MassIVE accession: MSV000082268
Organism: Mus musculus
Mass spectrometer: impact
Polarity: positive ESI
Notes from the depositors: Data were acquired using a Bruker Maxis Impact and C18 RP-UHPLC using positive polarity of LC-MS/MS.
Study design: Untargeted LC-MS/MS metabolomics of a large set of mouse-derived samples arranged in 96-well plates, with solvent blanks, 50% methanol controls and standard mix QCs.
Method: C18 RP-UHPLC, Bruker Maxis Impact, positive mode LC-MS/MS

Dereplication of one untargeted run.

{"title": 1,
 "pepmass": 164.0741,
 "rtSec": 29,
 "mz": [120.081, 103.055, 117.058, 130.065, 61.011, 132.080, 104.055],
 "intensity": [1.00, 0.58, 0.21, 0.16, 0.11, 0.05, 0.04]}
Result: No annotation.

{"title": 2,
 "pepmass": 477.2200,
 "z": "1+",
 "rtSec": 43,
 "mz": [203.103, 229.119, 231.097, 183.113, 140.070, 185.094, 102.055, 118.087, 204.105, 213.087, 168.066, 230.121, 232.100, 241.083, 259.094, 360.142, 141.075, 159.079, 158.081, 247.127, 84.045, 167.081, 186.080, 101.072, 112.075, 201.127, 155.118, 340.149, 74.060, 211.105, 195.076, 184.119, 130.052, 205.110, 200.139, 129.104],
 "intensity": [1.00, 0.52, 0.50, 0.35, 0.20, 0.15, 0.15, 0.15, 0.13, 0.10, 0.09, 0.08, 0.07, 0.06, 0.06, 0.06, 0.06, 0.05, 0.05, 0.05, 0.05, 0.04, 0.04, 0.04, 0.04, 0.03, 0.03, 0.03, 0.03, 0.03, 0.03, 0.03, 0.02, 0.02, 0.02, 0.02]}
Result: C19H33N4O10+; most likely C19H32N4O10 as [M+H]+. No structure assigned. Likely class: Polypeptides.
Peak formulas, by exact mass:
- 84.045 = C4H6NO+
- 102.055 = C4H8NO2+
- 118.087 = C5H12NO2+
- 140.070 = C7H10NO2+
- 158.081 = C7H12NO3+
- 159.079 = C11H11O+
- 167.081 = C8H11N2O2+
- 168.066 = C8H10NO3+
- 183.113 = C9H15N2O2+
- 185.094 = C13H13O+
- 241.083 = C15H13O3+
- 247.127 = C10H19N2O5+
Structure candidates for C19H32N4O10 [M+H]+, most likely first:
- CC(C)C(NC(=O)C(CCC(=O)O)NC(=O)C(CCC(=O)O)NC(=O)C(N)C(C)O)C(=O)O (in silico), p=0.14
- none of these, p=0.86

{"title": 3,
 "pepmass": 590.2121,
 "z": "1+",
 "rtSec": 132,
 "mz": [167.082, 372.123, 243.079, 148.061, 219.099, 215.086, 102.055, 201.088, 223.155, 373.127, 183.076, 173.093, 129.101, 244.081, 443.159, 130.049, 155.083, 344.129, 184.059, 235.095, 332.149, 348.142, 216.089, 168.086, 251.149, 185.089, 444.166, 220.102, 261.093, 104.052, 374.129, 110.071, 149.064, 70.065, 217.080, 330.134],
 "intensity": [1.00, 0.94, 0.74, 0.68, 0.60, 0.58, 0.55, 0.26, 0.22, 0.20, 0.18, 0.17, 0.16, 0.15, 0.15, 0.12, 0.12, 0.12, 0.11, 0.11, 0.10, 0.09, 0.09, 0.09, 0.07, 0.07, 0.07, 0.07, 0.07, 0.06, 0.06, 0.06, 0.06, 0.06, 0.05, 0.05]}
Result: C23H36N5O11S+; most likely C23H35N5O11S as [M+H]+. No structure assigned. Likely class: Polypeptides.
Peak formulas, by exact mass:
- 70.065 = C4H8N+
- 102.055 = C4H8NO2+
- 104.052 = C4H10NS+
- 110.071 = C5H8N3+
- 130.049 = C5H8NO3+
- 148.061 = C6H6N5+
- 155.083 = C12H11+
- 183.076 = C8H11N2O3+
- 201.088 = C13H13O2+
- 219.099 = C13H15O3+
Structure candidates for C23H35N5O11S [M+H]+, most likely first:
- CSCCC(NC(=O)C1CCC(=O)N1)C(=O)NC(CCC(=O)O)C(=O)NC(C)C(=O)NC(CCC(=O)O)C(=O)O (in silico), p=0.23
- none of these, p=0.77

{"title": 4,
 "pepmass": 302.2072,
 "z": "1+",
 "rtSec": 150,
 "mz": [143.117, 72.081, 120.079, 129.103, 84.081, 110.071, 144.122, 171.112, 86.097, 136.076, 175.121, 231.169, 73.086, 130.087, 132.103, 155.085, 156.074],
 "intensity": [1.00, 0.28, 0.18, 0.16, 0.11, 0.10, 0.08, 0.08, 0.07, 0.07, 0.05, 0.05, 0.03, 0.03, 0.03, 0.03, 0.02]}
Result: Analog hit: H-Leu-Ile-OH | CCC(C)C(NC(=O)C(N)CC(C)C)C(=O)O | [M+H]+ | delta +57.0215 | +C2H3NO. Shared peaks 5, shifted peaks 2. Ion C14H28N3O4+, neutral C14H27N3O4. The formula is firmer than the structure.
Peak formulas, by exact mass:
- 72.081 = C4H10N+
- 84.081 = C5H10N+
- 86.097 = C5H12N+
- 143.117 = C7H15N2O+

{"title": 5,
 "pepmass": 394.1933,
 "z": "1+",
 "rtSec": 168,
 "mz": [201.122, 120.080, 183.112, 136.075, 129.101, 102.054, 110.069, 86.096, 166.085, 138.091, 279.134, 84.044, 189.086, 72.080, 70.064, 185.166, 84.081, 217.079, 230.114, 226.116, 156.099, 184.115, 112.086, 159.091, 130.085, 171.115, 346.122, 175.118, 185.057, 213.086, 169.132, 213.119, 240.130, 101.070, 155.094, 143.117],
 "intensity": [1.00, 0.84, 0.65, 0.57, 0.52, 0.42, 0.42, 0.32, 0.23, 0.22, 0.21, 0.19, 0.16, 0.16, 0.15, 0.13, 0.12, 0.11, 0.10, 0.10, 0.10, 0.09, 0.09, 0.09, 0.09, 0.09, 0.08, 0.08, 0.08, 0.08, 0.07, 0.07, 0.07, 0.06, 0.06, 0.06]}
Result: Glu-Val-Phe, CC(C)C(NC(=O)C(N)CCC(=O)O)C(=O)NC(Cc1ccccc1)C(=O)O or a close isomer (C19H27N3O6, [M+H]+). Likely class: Polypeptides.
Peak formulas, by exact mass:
- 70.064 = C4H8N+
- 72.080 = C4H10N+
- 84.044 = C4H6NO+
- 84.081 = C5H10N+
- 86.096 = C5H12N+
- 101.070 = C4H9N2O+
- 102.054 = C4H8NO2+
- 110.069 = C5H8N3+
- 112.086 = C5H10N3+
- 130.085 = C6H12NO2+
- 136.075 = C8H10NO+
- 138.091 = C8H12NO+
- 143.117 = C7H15N2O+
- 159.091 = C10H11N2+
- 166.085 = C9H12NO2+
- 169.132 = C9H17N2O+
- 171.115 = C13H15+
- 183.112 = C9H15N2O2+
- 189.086 = C7H13N2O4+
- 201.122 = C9H17N2O3+
- 213.086 = C9H13N2O4+
- 217.079 = C8H13N2O5+
- 226.116 = C10H16N3O3+
- 279.134 = C14H19N2O4+
Structure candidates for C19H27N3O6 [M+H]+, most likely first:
- Glu-Val-Phe, CC(C)C(NC(=O)C(N)CCC(=O)O)C(=O)NC(Cc1ccccc1)C(=O)O, p=0.09
- Glu-Phe-Val, CC(C)C(NC(=O)C(Cc1ccccc1)NC(=O)C(N)CCC(=O)O)C(=O)O, p=0.09
- none of these, p=0.82

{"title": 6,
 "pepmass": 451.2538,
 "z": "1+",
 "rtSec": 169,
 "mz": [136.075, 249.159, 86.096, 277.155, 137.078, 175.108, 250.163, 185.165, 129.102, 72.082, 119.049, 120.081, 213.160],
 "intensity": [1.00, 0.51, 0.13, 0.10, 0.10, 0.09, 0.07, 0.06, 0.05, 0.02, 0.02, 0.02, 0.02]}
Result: C22H35N4O6+; most likely C22H34N4O6 as [M+H]+. No structure assigned. Likely class: Polypeptides.
Peak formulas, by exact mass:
- 86.096 = C5H12N+
- 136.075 = C8H10NO+
- 175.108 = C7H15N2O3+
- 185.165 = C10H21N2O+
Structure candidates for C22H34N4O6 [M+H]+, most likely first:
- CC(C)CC(NC(=O)C(N)Cc1ccc(O)cc1)C(=O)NCC(=O)NC(C(=O)O)C(C)C (in silico), p=0.08
- CCC(C)C(NC(=O)C(N)Cc1ccc(O)cc1)C(=O)NCC(=O)NC(C(=O)O)C(C)C (in silico), p=0.04
- none of these, p=0.88

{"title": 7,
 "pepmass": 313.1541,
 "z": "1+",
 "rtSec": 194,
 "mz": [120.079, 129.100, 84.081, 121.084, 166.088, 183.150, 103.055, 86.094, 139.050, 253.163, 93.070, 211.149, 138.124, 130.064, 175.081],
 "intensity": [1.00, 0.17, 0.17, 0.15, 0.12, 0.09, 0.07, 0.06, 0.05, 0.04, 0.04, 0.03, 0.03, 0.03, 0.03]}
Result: Phe-Phe, NC(Cc1ccccc1)C(=O)NC(Cc1ccccc1)C(=O)O or a close isomer (C18H20N2O3, [M+H]+). Likely class: Carboxylic acids and derivatives.
Peak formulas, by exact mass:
- 84.081 = C5H10N+
- 86.094 = C5H12N+
- 103.055 = C8H7+
- 139.050 = C6H7N2O2+
Structure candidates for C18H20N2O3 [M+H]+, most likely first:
- Phe-Phe, NC(Cc1ccccc1)C(=O)NC(Cc1ccccc1)C(=O)O, p=0.93
- none of these, p=0.07

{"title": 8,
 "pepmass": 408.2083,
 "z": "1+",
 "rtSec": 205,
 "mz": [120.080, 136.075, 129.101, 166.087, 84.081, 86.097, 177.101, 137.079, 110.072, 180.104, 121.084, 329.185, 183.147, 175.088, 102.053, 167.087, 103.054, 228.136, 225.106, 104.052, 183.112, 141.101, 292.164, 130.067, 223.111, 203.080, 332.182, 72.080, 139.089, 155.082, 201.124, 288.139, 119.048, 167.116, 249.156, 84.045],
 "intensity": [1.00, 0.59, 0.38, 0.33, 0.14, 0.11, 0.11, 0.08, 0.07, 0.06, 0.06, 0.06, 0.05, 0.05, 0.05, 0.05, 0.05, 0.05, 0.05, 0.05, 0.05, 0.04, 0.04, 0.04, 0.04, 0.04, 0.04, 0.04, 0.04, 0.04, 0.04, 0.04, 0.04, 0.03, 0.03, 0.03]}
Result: C20H30N3O6+; most likely C20H29N3O6 as [M+H]+. No structure assigned.
Peak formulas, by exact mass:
- 72.080 = C4H10N+
- 84.081 = C5H10N+
- 86.097 = C5H12N+
- 102.053 = C4H8NO2+
- 103.054 = C8H7+
- 136.075 = C8H10NO+
- 141.101 = C7H13N2O+
- 166.087 = C9H12NO2+
- 177.101 = C10H13N2O+
- 183.112 = C9H15N2O2+
- 183.147 = C10H19N2O+
- 203.080 = C11H11N2O2+
- 223.111 = C16H15O+
- 225.106 = C7H17N2O6+
- 228.136 = C15H18NO+
- 292.164 = C15H22N3O3+
- 329.185 = C19H25N2O3+ (CH5NO3 lost)

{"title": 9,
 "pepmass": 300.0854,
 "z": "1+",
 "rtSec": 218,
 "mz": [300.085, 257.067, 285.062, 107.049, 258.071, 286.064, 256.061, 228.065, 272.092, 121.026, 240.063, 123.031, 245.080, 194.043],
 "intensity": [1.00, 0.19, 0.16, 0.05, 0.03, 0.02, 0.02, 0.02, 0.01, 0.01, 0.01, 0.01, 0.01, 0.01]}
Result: C16H14NO5+; most likely C16H13NO5 as [M+H]+. No structure assigned.
Peak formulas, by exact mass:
- 107.049 = C7H7O+
- 228.065 = C13H10NO3+ (C3H4O2 lost)
- 256.061 = C14H10NO4+ (C2H4O lost)
- 272.092 = C15H14NO4+ (CO lost)
- 300.085 = C16H14NO5+ (precursor)
Structure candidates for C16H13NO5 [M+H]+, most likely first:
- COc1cc(O)c2c(=O)c(N)c(-c3ccc(O)cc3)oc2c1 (in silico), p=0.07
- COc1cc(O)c2c(=O)c(O)c(-c3ccc(O)cc3)[nH]c2c1 (in silico), p=0.03
- none of these, p=0.90

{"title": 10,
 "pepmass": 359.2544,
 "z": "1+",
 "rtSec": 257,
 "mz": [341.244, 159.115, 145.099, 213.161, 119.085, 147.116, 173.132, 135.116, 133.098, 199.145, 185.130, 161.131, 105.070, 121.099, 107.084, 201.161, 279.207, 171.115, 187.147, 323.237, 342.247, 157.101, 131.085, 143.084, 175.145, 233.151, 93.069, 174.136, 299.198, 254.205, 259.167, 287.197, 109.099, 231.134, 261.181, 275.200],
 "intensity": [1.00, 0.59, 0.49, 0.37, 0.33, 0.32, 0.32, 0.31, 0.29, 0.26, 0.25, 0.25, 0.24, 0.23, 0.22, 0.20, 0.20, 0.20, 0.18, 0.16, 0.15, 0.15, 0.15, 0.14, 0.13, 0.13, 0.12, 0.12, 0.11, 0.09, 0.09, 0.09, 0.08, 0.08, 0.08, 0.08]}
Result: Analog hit: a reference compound | CC(C=CC(=O)O)C1CCC2C3C(O)CC4CC(O)CCC4(C)C3CCC12C | [M+H-H2O]+ | delta -14.0157 | -CH2. 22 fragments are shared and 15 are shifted. Ion formula C23H35O3+. The link is tentative.
Peak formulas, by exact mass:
- 93.069 = C7H9+
- 105.070 = C8H9+
- 107.084 = C8H11+
- 109.099 = C8H13+
- 119.085 = C9H11+
- 121.099 = C9H13+
- 131.085 = C10H11+
- 135.116 = C10H15+
- 143.084 = C11H11+
- 145.099 = C11H13+
- 147.116 = C11H15+
- 157.101 = C12H13+
- 159.115 = C12H15+
- 161.131 = C12H17+
- 171.115 = C13H15+
- 173.132 = C13H17+
- 185.130 = C14H17+
- 187.147 = C14H19+
- 199.145 = C15H19+
- 201.161 = C15H21+
- 213.161 = C16H21+
- 231.134 = C15H19O2+
- 233.151 = C15H21O2+
- 259.167 = C17H23O2+
- 261.181 = C17H25O2+ (C6H10O lost)
- 323.237 = C23H31O+ (2 H2O lost)
- 341.244 = C23H33O2+ (H2O lost)

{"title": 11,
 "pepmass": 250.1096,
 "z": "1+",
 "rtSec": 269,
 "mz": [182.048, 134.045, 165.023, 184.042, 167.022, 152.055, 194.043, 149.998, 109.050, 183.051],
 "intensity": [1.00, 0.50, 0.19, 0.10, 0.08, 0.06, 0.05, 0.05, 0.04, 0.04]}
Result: C11H16N5S+; most likely C11H15N5S as [M+H]+. No structure assigned. Likely class: Imidazopyrimidines.
Peak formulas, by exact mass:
- 109.050 = C4H5N4+
- 134.045 = C5H4N5+
- 165.023 = C6H5N4S+ (C5H11N lost)
- 182.048 = C6H8N5S+ (C5H8 lost)
Structure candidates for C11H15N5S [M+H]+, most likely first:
- N-(3-methylbut-2-enyl)-2-methylsulfanyl-7H-purin-6-amine, CSc1nc(NCC=C(C)C)c2[nH]cnc2n1, p=0.34
- none of these, p=0.66

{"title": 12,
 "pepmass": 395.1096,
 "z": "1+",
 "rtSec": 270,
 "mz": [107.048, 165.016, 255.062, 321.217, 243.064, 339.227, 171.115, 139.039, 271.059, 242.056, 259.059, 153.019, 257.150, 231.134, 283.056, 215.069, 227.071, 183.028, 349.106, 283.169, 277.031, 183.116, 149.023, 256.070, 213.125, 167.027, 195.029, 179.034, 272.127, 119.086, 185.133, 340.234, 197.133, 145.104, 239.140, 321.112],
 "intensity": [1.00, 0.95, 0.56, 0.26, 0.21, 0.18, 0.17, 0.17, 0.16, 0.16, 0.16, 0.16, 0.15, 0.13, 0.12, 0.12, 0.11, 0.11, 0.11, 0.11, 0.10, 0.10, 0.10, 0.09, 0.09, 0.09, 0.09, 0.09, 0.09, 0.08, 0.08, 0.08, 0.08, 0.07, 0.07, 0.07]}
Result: C22H19O7+; most likely C22H18O7 as [M+H]+. No structure assigned.
Peak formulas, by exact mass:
- 107.048 = C7H7O+
- 139.039 = C7H7O3+
- 149.023 = C8H5O3+
- 165.016 = C8H5O4+
- 179.034 = C9H7O4+
- 183.028 = C8H7O5+
- 183.116 = C14H15+
- 195.029 = C9H7O5+
- 215.069 = C13H11O3+
- 227.071 = C14H11O3+
- 243.064 = C14H11O4+
- 255.062 = C15H11O4+
- 259.059 = C14H11O5+
- 271.059 = C15H11O5+
- 277.031 = C13H9O7+
- 283.056 = C16H11O5+
- 321.112 = C20H17O4+ (C2H2O3 lost)
- 349.106 = C21H17O5+ (CH2O2 lost)
Structure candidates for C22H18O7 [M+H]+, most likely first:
- O=C1c2c(O)cc(O)c(Cc3cccc(O)c3)c2OC(c2ccc(O)cc2)C1O, p=0.14
- Gericudranin E, O=C1c2c(cc(O)c(Cc3ccc(O)cc3)c2O)OC(c2ccc(O)cc2)C1O, p=0.05
- none of these, p=0.81

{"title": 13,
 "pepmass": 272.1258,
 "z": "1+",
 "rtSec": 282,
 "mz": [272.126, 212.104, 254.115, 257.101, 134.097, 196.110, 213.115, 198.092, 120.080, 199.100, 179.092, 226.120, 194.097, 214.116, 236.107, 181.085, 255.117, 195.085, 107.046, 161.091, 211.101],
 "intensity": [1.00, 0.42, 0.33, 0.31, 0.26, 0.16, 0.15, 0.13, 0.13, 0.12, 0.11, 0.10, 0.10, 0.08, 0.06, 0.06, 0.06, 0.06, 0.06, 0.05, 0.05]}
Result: Composition C16H18NO3+; not identified further.
Peak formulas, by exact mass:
- 134.097 = C9H12N+
- 181.085 = C10H13O3+ (C6H5N lost)
- 194.097 = C14H12N+ (C2H6O3 lost)
- 196.110 = C14H14N+ (C2H4O3 lost)
- 198.092 = C13H12NO+ (C3H6O2 lost)
- 212.104 = C14H14NO+ (C2H4O2 lost)
- 226.120 = C15H16NO+ (CH2O2 lost)
- 236.107 = C16H14NO+ (2 H2O lost)
- 254.115 = C16H16NO2+ (H2O lost)
- 272.126 = C16H18NO3+ (precursor)

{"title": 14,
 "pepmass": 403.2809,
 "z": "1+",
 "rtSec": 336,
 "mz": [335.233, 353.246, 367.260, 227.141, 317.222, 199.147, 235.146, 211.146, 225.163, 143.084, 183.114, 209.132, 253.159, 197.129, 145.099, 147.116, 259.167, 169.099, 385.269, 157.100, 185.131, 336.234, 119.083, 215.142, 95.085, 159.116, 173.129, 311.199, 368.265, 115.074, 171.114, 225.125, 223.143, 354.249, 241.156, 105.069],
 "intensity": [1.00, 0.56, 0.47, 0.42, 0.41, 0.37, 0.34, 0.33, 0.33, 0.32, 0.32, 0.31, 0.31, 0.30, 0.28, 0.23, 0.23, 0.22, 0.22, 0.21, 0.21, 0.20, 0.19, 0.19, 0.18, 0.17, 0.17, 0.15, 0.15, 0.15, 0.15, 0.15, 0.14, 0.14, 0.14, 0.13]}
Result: Composition C25H39O4+; not identified further. Likely class: Steroids and steroid derivatives.
Peak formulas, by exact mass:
- 95.085 = C7H11+
- 105.069 = C8H9+
- 115.074 = C6H11O2+
- 143.084 = C11H11+
- 145.099 = C11H13+
- 147.116 = C11H15+
- 157.100 = C12H13+
- 159.116 = C12H15+
- 169.099 = C13H13+
- 171.114 = C13H15+
- 183.114 = C14H15+
- 185.131 = C14H17+
- 197.129 = C15H17+
- 199.147 = C15H19+
- 209.132 = C16H17+
- 211.146 = C16H19+
- 215.142 = C15H19O+
- 225.163 = C17H21+
- 227.141 = C16H19O+
- 241.156 = C17H21O+
- 259.167 = C17H23O2+
- 317.222 = C24H29+ (CH10O4 lost)
- 335.233 = C24H31O+ (CH8O3 lost)
- 353.246 = C24H33O2+ (CH6O2 lost)
- 367.260 = C25H35O2+ (2 H2O lost)
- 385.269 = C25H37O3+ (H2O lost)

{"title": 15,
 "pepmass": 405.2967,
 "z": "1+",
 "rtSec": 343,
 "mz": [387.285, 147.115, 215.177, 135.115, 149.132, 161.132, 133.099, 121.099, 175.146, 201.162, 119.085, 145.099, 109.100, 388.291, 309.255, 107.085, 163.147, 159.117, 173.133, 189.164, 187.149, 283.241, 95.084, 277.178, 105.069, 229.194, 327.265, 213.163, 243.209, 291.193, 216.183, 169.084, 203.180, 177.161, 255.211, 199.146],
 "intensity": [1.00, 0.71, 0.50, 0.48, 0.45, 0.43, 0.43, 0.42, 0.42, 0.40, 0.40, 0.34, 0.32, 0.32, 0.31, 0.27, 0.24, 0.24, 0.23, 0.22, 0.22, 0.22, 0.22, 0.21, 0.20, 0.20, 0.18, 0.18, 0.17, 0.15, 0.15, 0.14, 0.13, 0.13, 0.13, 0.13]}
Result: [M+H-H2O]+ of C25H42O5; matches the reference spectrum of COC(=O)C(O)CC(C)C1CCC2C3CCC4CC(O)CCC4(C)C3CC(O)C12C.
Peak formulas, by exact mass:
- 95.084 = C7H11+
- 105.069 = C8H9+
- 107.085 = C8H11+
- 109.100 = C8H13+
- 119.085 = C9H11+
- 121.099 = C9H13+
- 133.099 = C10H13+
- 135.115 = C10H15+
- 145.099 = C11H13+
- 147.115 = C11H15+
- 149.132 = C11H17+
- 159.117 = C12H15+
- 161.132 = C12H17+
- 163.147 = C12H19+
- 169.084 = C9H13O3+
- 175.146 = C13H19+
- 177.161 = C13H21+
- 189.164 = C14H21+
- 199.146 = C15H19+
- 201.162 = C15H21+
- 203.180 = C15H23+
- 213.163 = C16H21+
- 215.177 = C16H23+
- 229.194 = C17H25+
- 243.209 = C18H27+
- 255.211 = C19H27+
- 277.178 = C17H25O3+
- 283.241 = C21H31+
- 291.193 = C18H27O3+
- 309.255 = C23H33+ (C2H8O4 lost)
- 327.265 = C23H35O+ (C2H6O3 lost)
- 387.285 = C25H39O3+ (H2O lost)

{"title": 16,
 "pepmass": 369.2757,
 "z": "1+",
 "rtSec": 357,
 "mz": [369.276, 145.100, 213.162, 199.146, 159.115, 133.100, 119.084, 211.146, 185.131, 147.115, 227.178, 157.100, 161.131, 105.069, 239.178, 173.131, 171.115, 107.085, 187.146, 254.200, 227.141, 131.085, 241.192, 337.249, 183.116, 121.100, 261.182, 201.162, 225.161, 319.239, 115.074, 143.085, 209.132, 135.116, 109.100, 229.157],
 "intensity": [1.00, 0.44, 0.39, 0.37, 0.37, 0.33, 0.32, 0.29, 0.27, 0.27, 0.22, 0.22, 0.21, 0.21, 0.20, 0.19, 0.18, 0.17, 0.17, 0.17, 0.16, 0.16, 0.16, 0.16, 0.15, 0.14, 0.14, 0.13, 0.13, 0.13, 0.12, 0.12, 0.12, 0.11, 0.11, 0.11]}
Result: Composition C25H37O2+; not identified further. Likely class: Steroids and steroid derivatives.
Peak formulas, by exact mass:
- 105.069 = C8H9+
- 107.085 = C8H11+
- 109.100 = C8H13+
- 115.074 = C6H11O2+
- 119.084 = C9H11+
- 121.100 = C9H13+
- 131.085 = C10H11+
- 133.100 = C10H13+
- 135.116 = C10H15+
- 143.085 = C11H11+
- 145.100 = C11H13+
- 147.115 = C11H15+
- 157.100 = C12H13+
- 159.115 = C12H15+
- 161.131 = C12H17+
- 171.115 = C13H15+
- 173.131 = C13H17+
- 183.116 = C14H15+
- 185.131 = C14H17+
- 187.146 = C14H19+
- 199.146 = C15H19+
- 201.162 = C15H21+
- 209.132 = C16H17+
- 211.146 = C16H19+
- 213.162 = C16H21+
- 225.161 = C17H21+
- 227.141 = C16H19O+
- 227.178 = C17H23+
- 229.157 = C16H21O+
- 239.178 = C18H23+
- 241.192 = C18H25+
- 261.182 = C17H25O2+
- 319.239 = C24H31+ (CH6O2 lost)
- 337.249 = C24H33O+ (CH4O lost)
- 369.276 = C25H37O2+ (precursor)

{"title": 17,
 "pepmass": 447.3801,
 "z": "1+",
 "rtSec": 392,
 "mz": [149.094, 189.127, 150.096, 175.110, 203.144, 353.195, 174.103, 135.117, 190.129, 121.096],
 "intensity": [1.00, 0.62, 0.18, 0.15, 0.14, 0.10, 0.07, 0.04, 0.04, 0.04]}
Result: C29H51O3+; most likely C29H50O3 as [M+H]+. No structure assigned. Likely class: Prenol lipids.
Peak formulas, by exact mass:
- 135.117 = C10H15+
- 149.094 = C10H13O+
- 175.110 = C12H15O+
- 189.127 = C13H17O+
Structure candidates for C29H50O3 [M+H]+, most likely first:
- 13-hydroxy-alpha-tocopherol, Cc1c(C)c2c(c(C)c1O)CCC(C)(CCCC(C)CCCC(C)CCCC(C)CO)O2, p=0.07
- Cc1c(C)c2c(c(C)c1O)CCC(C)(CCCC(C)CCCC(C)CCCC(C)(C)O)O2, p=0.05
- Tocopherylquinone, CC1=C(C)C(=O)C(CCC(C)(O)CCCC(C)CCCC(C)CCCC(C)C)=C(C)C1=O, p=0.03
- none of these, p=0.85

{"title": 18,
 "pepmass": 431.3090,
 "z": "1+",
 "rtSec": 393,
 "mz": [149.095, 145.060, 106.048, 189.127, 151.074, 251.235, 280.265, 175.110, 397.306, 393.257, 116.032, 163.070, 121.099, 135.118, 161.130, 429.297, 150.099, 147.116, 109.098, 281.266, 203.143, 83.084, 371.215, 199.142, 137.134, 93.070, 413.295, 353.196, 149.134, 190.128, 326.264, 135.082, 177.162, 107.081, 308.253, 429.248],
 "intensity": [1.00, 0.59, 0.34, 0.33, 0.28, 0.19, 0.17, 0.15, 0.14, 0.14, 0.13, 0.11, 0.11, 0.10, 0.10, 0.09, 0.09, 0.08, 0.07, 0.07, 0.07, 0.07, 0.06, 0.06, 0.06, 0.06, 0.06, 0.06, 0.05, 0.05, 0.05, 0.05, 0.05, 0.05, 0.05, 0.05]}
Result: C22H43N2O6+; most likely C22H42N2O6 as [M+H]+. No structure assigned. Likely class: Carboxylic acids and derivatives.
Peak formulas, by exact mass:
- 83.084 = C6H11+
- 93.070 = C7H9+
- 106.048 = C3H8NO3+
- 107.081 = C3H11N2O2+
- 116.032 = C4H6NO3+
- 121.099 = C9H13+
- 145.060 = C5H9N2O3+
- 147.116 = C11H15+
- 149.095 = C10H13O+
- 151.074 = C9H11O2+
- 161.130 = C12H17+
- 163.070 = C5H11N2O4+
- 175.110 = C12H15O+
- 177.162 = C13H21+
- 189.127 = C13H17O+
- 199.142 = C10H19N2O2+
- 203.143 = C14H19O+
- 251.235 = C17H31O+
- 308.253 = C19H34NO2+
- 326.264 = C19H36NO3+
- 413.295 = C22H41N2O5+ (H2O lost)
Structure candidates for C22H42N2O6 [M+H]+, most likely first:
- N-3-hydroxy-13-methyl-hexadecanoyl glycyl-serine, CC(C)CCCCCCCCCCCC(O)CC(=O)NCC(=O)NC(CO)C(=O)O, p=0.30
- CCCCCCCCCCCCCCC(O)CC(=O)NCC(=O)NC(CO)C(=O)O (in silico), p=0.05
- none of these, p=0.65
